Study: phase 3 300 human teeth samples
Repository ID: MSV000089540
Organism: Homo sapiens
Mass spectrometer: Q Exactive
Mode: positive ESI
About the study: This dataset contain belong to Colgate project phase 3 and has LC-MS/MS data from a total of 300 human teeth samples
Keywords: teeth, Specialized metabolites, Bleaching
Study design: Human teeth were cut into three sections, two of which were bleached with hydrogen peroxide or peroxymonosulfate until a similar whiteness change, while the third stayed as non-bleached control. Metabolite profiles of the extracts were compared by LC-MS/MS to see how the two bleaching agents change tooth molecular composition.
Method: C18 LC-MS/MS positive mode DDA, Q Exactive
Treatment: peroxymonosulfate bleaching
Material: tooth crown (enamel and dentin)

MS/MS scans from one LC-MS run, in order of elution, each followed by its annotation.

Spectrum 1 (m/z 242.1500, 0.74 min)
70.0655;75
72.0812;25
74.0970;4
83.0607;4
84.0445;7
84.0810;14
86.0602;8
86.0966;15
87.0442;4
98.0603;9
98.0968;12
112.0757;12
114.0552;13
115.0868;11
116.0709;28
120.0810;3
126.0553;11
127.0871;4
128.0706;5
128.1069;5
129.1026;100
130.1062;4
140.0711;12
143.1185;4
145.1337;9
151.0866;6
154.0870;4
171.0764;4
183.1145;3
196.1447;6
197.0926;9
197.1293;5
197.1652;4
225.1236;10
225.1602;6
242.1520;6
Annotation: The ion is C11H20N3O3+. Likely class: Carboxylic acids and derivatives.

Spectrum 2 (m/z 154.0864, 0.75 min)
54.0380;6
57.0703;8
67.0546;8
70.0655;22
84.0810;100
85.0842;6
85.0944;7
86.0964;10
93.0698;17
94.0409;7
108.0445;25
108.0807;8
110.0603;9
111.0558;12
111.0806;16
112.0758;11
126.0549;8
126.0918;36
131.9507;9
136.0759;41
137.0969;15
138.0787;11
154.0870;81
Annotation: The ion is C8H12NO2+.

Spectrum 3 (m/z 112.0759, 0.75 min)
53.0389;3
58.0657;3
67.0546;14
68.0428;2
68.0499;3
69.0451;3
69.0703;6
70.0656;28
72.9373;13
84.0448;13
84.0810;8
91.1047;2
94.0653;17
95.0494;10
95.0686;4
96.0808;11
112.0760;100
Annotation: Fragments: 94.0653 C6H8N+, 84.0448 C4H6NO+, 70.0656 C4H8N+, 67.0546 C5H7+. The ion is C6H10NO+.
